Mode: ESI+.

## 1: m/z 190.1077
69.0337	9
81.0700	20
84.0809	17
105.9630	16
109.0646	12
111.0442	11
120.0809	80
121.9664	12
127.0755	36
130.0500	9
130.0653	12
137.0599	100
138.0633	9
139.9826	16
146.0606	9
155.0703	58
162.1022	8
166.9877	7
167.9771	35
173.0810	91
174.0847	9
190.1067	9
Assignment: Likely formula C8H12O4 ([M+NH4]+, ion C8H16NO4+). Confidence 0.91. tR 1.4 min.
Peak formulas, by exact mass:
69.0337 C4H5O+
81.0700 C6H9+
109.0646 C7H9O+
111.0442 C6H7O2+
127.0755 C7H11O2+
137.0599 C8H9O2+
155.0703 C8H11O3+
173.0810 C8H13O4+
190.1067 C8H16NO4+ (precursor)

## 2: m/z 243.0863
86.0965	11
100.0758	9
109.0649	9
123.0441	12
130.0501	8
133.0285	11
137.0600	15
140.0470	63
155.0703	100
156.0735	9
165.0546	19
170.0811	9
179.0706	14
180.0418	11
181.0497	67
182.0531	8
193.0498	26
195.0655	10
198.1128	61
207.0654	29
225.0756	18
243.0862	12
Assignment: C11H15O6+ fits the precursor and fragments; [M+H]+ of C11H14O6. Structure not assigned. tR 1.3 min.
Peak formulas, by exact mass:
109.0649 C7H9O+
123.0441 C7H7O2+
133.0285 C8H5O2+
137.0600 C8H9O2+
140.0470 C7H8O3+•
155.0703 C8H11O3+
165.0546 C9H9O3+
179.0706 C10H11O3+
180.0418 C9H8O4+•
181.0497 C9H9O4+
193.0498 C10H9O4+
195.0655 C10H11O4+
207.0654 C11H11O4+
225.0756 C11H13O5+
243.0862 C11H15O6+ (precursor)

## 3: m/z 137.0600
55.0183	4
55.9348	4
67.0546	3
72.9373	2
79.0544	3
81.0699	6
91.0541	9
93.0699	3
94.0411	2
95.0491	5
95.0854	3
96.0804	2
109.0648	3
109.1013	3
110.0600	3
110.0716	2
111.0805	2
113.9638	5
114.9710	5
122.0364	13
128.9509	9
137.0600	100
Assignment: Composition C8H9O2+; not identified further. Confidence 0.99. tR 2.0 min.
Peak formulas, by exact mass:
55.0183 C3H3O+
67.0546 C5H7+
79.0544 C6H7+
81.0699 C6H9+
91.0541 C7H7+
93.0699 C7H9+
94.0411 C6H6O+•
95.0491 C6H7O+
109.0648 C7H9O+
122.0364 C7H6O2+•
137.0600 C8H9O2+ (precursor)

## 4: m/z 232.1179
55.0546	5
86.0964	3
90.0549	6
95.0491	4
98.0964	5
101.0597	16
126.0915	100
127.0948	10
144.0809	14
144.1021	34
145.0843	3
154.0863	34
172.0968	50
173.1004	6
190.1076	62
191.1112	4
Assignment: Likely formula C10H17NO5 ([M+H]+, ion C10H18NO5+). Likely class: Carboxylic acids and derivatives. Confidence 0.94. tR 2.0 min.
Peak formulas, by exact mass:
55.0546 C4H7+
90.0549 C3H8NO2+
95.0491 C6H7O+
98.0964 C6H12N+
101.0597 C5H9O2+
126.0915 C7H12NO+
144.1021 C7H14NO2+
154.0863 C8H12NO2+
172.0968 C8H14NO3+
190.1076 C8H16NO4+

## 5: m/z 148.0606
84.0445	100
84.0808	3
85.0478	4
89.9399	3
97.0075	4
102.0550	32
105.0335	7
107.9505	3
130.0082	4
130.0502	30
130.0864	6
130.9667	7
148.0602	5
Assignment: [M+H]+ of C5H9NO4: glutamic acid, NC(CCC(=O)O)C(=O)O. Likely class: Carboxylic acids and derivatives. Confidence 0.92. tR 1.2 min.
Peak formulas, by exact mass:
84.0445 C4H6NO+
102.0550 C4H8NO2+
130.0502 C5H8NO3+
148.0602 C5H10NO4+ (precursor)
Structure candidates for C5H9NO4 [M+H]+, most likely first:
glutamic acid, NC(CCC(=O)O)C(=O)O: 92%
other: 8%

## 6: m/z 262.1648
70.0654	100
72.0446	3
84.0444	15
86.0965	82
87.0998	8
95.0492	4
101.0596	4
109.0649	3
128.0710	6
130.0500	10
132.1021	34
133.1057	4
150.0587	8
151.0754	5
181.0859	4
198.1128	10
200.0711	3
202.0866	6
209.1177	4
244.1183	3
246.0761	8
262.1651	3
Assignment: Likely formula C12H23NO5 ([M+H]+, ion C12H24NO5+). Likely class: Carboxylic acids and derivatives. Confidence 0.91. tR 1.3 min.
Peak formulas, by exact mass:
70.0654 C4H8N+
84.0444 C4H6NO+
86.0965 C5H12N+
128.0710 C6H10NO2+
130.0500 C5H8NO3+
132.1021 C6H14NO2+
151.0754 C9H11O2+
198.1128 C10H16NO3+
209.1177 C12H17O3+
262.1651 C12H24NO5+ (precursor)

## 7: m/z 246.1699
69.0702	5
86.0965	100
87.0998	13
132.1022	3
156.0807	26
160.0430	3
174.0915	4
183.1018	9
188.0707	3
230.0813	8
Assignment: Composition C12H24NO4+; not identified further. Likely class: Carboxylic acids and derivatives. Confidence 0.99. tR 1.7 min.
Peak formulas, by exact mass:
69.0702 C5H9+
86.0965 C5H12N+
183.1018 C10H15O3+

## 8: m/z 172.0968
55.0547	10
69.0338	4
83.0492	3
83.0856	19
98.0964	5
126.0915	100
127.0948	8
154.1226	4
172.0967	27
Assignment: Likely formula C8H13NO3 ([M+H]+, ion C8H14NO3+). Likely class: Carboxylic acids and derivatives. Confidence 0.93. tR 2.1 min.
Peak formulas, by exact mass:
55.0547 C4H7+
69.0338 C4H5O+
83.0856 C6H11+
98.0964 C6H12N+
126.0915 C7H12NO+
172.0967 C8H14NO3+ (precursor)

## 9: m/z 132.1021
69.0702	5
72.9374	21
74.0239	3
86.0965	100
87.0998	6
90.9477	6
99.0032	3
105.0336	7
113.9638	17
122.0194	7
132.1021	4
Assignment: Likely formula C6H13NO2 ([M+H]+, ion C6H14NO2+). Likely class: Carboxylic acids and derivatives. Confidence 0.99. tR 1.2 min.
Peak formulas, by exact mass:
69.0702 C5H9+
86.0965 C5H12N+
132.1021 C6H14NO2+ (precursor)
Structure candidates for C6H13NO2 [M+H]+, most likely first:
Leucine, CC(C)CC(N)C(=O)O: 29%
Isoleucine, CCC(C)C(N)C(=O)O: 12%
Norleucine, CCCCC(N)C(=O)O: 5%
other: 54%

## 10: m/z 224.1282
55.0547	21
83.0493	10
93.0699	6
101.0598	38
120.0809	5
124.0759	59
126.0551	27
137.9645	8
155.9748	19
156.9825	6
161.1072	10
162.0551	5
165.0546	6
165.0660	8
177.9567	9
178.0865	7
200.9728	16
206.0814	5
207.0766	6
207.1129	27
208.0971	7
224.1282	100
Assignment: Composition C12H18NO3+; not identified further. Confidence 0.99. tR 1.0 min.
Peak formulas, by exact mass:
55.0547 C4H7+
83.0493 C5H7O+
93.0699 C7H9+
101.0598 C5H9O2+
120.0809 C8H10N+
124.0759 C7H10NO+
126.0551 C6H8NO2+
162.0551 C9H8NO2+
165.0546 C9H9O3+
178.0865 C10H12NO2+
208.0971 C11H14NO3+
224.1282 C12H18NO3+ (precursor)

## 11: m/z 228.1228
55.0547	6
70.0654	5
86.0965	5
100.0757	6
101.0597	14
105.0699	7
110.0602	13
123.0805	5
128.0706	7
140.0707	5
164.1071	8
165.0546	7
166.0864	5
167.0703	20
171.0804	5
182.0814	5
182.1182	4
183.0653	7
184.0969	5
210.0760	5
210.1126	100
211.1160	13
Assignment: Likely formula C11H17NO4 ([M+H]+, ion C11H18NO4+). Confidence 0.83. tR 1.7 min.
Peak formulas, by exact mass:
55.0547 C4H7+
70.0654 C4H8N+
86.0965 C5H12N+
100.0757 C5H10NO+
101.0597 C5H9O2+
105.0699 C8H9+
110.0602 C6H8NO+
123.0805 C8H11O+
128.0706 C6H10NO2+
140.0707 C7H10NO2+
164.1071 C10H14NO+
165.0546 C9H9O3+
166.0864 C9H12NO2+
167.0703 C9H11O3+
182.0814 C9H12NO3+
182.1182 C10H16NO2+
183.0653 C9H11O4+
184.0969 C9H14NO3+
210.1126 C11H16NO3+

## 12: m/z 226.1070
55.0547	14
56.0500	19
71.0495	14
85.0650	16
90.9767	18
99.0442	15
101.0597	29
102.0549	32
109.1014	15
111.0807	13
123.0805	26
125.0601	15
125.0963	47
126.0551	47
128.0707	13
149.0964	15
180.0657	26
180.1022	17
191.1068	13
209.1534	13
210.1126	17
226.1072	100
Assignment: Tentative composition C11H16NO4+. Confidence 0.81. tR 1.9 min.
Peak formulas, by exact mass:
55.0547 C4H7+
56.0500 C3H6N+
71.0495 C4H7O+
85.0650 C5H9O+
99.0442 C5H7O2+
101.0597 C5H9O2+
102.0549 C4H8NO2+
109.1014 C8H13+
111.0807 C7H11O+
123.0805 C8H11O+
125.0601 C7H9O2+
125.0963 C8H13O+
126.0551 C6H8NO2+
128.0707 C6H10NO2+
149.0964 C10H13O+
180.0657 C9H10NO3+
180.1022 C10H14NO2+
226.1072 C11H16NO4+ (precursor)

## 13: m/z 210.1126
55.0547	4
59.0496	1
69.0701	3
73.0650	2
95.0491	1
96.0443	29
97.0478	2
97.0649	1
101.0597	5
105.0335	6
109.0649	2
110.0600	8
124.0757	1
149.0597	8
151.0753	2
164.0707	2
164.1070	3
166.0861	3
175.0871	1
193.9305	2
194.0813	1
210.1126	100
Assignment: Composition C11H16NO3+; not identified further. Confidence 0.93. tR 1.6 min.
Peak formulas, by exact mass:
55.0547 C4H7+
59.0496 C3H7O+
69.0701 C5H9+
73.0650 C4H9O+
96.0443 C5H6NO+
97.0649 C6H9O+
101.0597 C5H9O2+
105.0335 C7H5O+
109.0649 C7H9O+
110.0600 C6H8NO+
124.0757 C7H10NO+
149.0597 C9H9O2+
151.0753 C9H11O2+
164.0707 C9H10NO2+
164.1070 C10H14NO+
166.0861 C9H12NO2+
194.0813 C10H12NO3+
210.1126 C11H16NO3+ (precursor)

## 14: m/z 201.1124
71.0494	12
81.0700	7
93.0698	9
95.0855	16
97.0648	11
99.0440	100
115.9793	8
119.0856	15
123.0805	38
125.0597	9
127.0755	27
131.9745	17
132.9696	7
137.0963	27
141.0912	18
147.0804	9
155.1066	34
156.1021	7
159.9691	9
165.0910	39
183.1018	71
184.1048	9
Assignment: Likely formula C10H16O4 ([M+H]+, ion C10H17O4+). Confidence 0.89. tR 1.7 min.
Peak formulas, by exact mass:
71.0494 C4H7O+
81.0700 C6H9+
93.0698 C7H9+
95.0855 C7H11+
97.0648 C6H9O+
99.0440 C5H7O2+
119.0856 C9H11+
123.0805 C8H11O+
125.0597 C7H9O2+
127.0755 C7H11O2+
137.0963 C9H13O+
141.0912 C8H13O2+
147.0804 C10H11O+
155.1066 C9H15O2+
165.0910 C10H13O2+
183.1018 C10H15O3+
Structure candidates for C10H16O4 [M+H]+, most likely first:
6,9-dioxo-decanoic acid, CC(=O)CCC(=O)CCCCC(=O)O: 31%
other: 69%

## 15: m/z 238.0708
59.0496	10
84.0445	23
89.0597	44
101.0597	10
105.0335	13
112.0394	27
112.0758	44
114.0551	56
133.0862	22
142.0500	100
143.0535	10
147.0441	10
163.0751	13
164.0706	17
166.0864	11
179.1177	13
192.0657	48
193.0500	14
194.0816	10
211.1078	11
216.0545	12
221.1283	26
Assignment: Likely formula C11H11NO5 ([M+H]+, ion C11H12NO5+). Confidence 0.83. tR 1.1 min.
Peak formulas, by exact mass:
59.0496 C3H7O+
84.0445 C4H6NO+
101.0597 C5H9O2+
105.0335 C7H5O+
112.0394 C5H6NO2+
114.0551 C5H8NO2+
142.0500 C6H8NO3+
147.0441 C9H7O2+
163.0751 C10H11O2+
164.0706 C9H10NO2+
166.0864 C9H12NO2+
192.0657 C10H10NO3+
193.0500 C10H9O4+
194.0816 C10H12NO3+
Structure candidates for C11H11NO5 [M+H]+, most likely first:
O=C(CN1C(=O)CCC1C(=O)O)c1ccco1: 40%
O=C(O)CC1=C(c2ccoc2)CNC1C(=O)O: 9%
O=C(O)CC1=C(c2ccco2)CNC1C(=O)O: 5%
other: 46%

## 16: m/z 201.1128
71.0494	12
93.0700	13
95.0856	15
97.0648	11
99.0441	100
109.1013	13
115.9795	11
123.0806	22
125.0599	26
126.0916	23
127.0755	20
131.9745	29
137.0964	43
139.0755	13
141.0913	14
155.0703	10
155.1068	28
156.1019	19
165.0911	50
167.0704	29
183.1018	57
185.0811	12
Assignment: Composition C10H17O4+; not identified further. Confidence 0.97. tR 1.1 min.
Peak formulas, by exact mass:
71.0494 C4H7O+
93.0700 C7H9+
95.0856 C7H11+
97.0648 C6H9O+
99.0441 C5H7O2+
109.1013 C8H13+
123.0806 C8H11O+
125.0599 C7H9O2+
127.0755 C7H11O2+
137.0964 C9H13O+
139.0755 C8H11O2+
141.0913 C8H13O2+
155.0703 C8H11O3+
155.1068 C9H15O2+
165.0911 C10H13O2+
167.0704 C9H11O3+
183.1018 C10H15O3+
185.0811 C9H13O4+

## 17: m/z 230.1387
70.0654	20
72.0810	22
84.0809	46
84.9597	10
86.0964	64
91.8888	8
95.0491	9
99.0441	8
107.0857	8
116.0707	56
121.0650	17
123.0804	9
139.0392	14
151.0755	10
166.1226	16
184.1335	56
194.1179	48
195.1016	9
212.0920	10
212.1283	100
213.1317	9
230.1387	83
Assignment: Likely formula C11H19NO4 ([M+H]+, ion C11H20NO4+). Likely class: Carboxylic acids and derivatives. Confidence 0.93. tR 1.4 min.
Peak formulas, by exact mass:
70.0654 C4H8N+
72.0810 C4H10N+
84.0809 C5H10N+
86.0964 C5H12N+
95.0491 C6H7O+
99.0441 C5H7O2+
107.0857 C8H11+
116.0707 C5H10NO2+
121.0650 C8H9O+
123.0804 C8H11O+
151.0755 C9H11O2+
166.1226 C10H16NO+
184.1335 C10H18NO2+
194.1179 C11H16NO2+
195.1016 C11H15O3+
212.1283 C11H18NO3+
230.1387 C11H20NO4+ (precursor)

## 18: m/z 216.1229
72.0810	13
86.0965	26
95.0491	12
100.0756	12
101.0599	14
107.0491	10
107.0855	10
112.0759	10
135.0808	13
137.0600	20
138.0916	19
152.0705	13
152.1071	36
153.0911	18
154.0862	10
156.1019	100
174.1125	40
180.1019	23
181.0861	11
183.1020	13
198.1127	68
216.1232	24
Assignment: Composition C10H18NO4+; not identified further. Confidence 1.00. tR 1.1 min.
Peak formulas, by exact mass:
72.0810 C4H10N+
86.0965 C5H12N+
95.0491 C6H7O+
100.0756 C5H10NO+
101.0599 C5H9O2+
107.0491 C7H7O+
107.0855 C8H11+
112.0759 C6H10NO+
135.0808 C9H11O+
137.0600 C8H9O2+
138.0916 C8H12NO+
152.0705 C8H10NO2+
152.1071 C9H14NO+
153.0911 C9H13O2+
154.0862 C8H12NO2+
156.1019 C8H14NO2+
174.1125 C8H16NO3+
180.1019 C10H14NO2+
181.0861 C10H13O3+
198.1127 C10H16NO3+
216.1232 C10H18NO4+ (precursor)

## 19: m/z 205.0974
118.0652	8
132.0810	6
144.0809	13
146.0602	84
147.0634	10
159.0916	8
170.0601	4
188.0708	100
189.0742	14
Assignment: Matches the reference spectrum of Tryptophan. Formula C11H12N2O2, ion [M+H]+, structure NC(Cc1c[nH]c2ccccc12)C(=O)O. Ambiguous: O=C(O)CNCc1c[nH]c2ccccc12 fits too. tR 1.0 min.
Peak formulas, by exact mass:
118.0652 C8H8N+
132.0810 C9H10N+
144.0809 C10H10N+
146.0602 C9H8NO+
159.0916 C10H11N2+
170.0601 C11H8NO+
188.0708 C11H10NO2+

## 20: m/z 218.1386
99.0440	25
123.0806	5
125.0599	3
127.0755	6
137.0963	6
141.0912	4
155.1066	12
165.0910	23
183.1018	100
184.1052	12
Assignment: Likely formula C10H16O4 ([M+NH4]+, ion C10H20NO4+). Confidence 0.99. tR 1.6 min.
Peak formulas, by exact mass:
99.0440 C5H7O2+
123.0806 C8H11O+
127.0755 C7H11O2+
137.0963 C9H13O+
141.0912 C8H13O2+
155.1066 C9H15O2+
165.0910 C10H13O2+
183.1018 C10H15O3+
Structure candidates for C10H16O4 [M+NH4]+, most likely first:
6,9-dioxo-decanoic acid, CC(=O)CCC(=O)CCCCC(=O)O: 18%
other: 82%

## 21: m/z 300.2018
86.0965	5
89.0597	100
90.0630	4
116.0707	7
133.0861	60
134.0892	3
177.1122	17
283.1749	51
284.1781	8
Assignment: [M+NH4]+ of C12H26O7: Hexaethylene glycol, OCCOCCOCCOCCOCCOCCO. Likely class: Organooxygen compounds. Confidence 0.93. tR 1.9 min.
Peak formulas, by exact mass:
89.0597 C4H9O2+ from *CCOCCO
133.0861 C6H13O3+ from *CCOCCOCCO
283.1749 C12H27O7+
Structure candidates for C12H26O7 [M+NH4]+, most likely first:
Hexaethylene glycol, OCCOCCOCCOCCOCCOCCO: 93%
other: 7%

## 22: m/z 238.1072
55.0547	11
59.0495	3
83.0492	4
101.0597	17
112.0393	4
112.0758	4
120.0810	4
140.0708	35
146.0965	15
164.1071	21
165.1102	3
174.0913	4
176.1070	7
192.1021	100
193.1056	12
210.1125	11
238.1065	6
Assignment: Composition C12H16NO4+; not identified further. Confidence 1.00. tR 1.2 min.
Peak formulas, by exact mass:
55.0547 C4H7+
101.0597 C5H9O2+
112.0393 C5H6NO2+
140.0708 C7H10NO2+
146.0965 C10H12N+
164.1071 C10H14NO+
174.0913 C11H12NO+
176.1070 C11H14NO+
192.1021 C11H14NO2+
210.1125 C11H16NO3+
238.1065 C12H16NO4+ (precursor)

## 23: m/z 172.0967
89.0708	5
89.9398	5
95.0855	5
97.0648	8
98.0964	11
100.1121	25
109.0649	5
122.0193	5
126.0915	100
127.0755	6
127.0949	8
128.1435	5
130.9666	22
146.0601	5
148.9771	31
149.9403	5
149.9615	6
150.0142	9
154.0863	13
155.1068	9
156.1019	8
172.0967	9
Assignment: Composition C8H14NO3+; not identified further. Confidence 0.98. tR 1.5 min.
Peak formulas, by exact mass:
95.0855 C7H11+
97.0648 C6H9O+
98.0964 C6H12N+
100.1121 C6H14N+
109.0649 C7H9O+
126.0915 C7H12NO+
127.0755 C7H11O2+
154.0863 C8H12NO2+
172.0967 C8H14NO3+ (precursor)

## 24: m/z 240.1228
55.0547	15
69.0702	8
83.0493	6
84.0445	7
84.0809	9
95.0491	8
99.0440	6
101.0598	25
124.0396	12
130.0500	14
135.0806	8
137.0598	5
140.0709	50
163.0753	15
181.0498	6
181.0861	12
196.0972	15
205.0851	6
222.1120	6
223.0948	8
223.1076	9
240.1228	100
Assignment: Composition C12H18NO4+; not identified further. Confidence 0.96. tR 1.3 min.
Peak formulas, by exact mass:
55.0547 C4H7+
69.0702 C5H9+
83.0493 C5H7O+
84.0445 C4H6NO+
84.0809 C5H10N+
95.0491 C6H7O+
99.0440 C5H7O2+
101.0598 C5H9O2+
124.0396 C6H6NO2+
130.0500 C5H8NO3+
135.0806 C9H11O+
137.0598 C8H9O2+
140.0709 C7H10NO2+
163.0753 C10H11O2+
181.0498 C9H9O4+
181.0861 C10H13O3+
196.0972 C10H14NO3+
205.0851 C12H13O3+
222.1120 C12H16NO3+
240.1228 C12H18NO4+ (precursor)

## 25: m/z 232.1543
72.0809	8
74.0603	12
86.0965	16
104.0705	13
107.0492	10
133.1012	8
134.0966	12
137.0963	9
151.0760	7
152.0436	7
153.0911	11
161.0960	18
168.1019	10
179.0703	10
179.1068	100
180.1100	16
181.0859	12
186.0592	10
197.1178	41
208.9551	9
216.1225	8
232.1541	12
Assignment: Likely formula C11H18O4 ([M+NH4]+, ion C11H22NO4+). Confidence 0.95. tR 1.8 min.
Peak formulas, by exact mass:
107.0492 C7H7O+
133.1012 C10H13+
137.0963 C9H13O+
151.0760 C9H11O2+
153.0911 C9H13O2+
161.0960 C11H13O+
168.1019 C9H14NO2+
179.1068 C11H15O2+
197.1178 C11H17O3+
216.1225 C10H18NO4+
232.1541 C11H22NO4+ (precursor)

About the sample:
Source: Homo sapiens
MS platform: Q Exactive
Clinical group: schizophrenia
Material: stool
Method: positive mode, Q Exactive
Data set: Schizophrenia and aging study
Tags: Metabolomics, Stool, LC/MS
Accession: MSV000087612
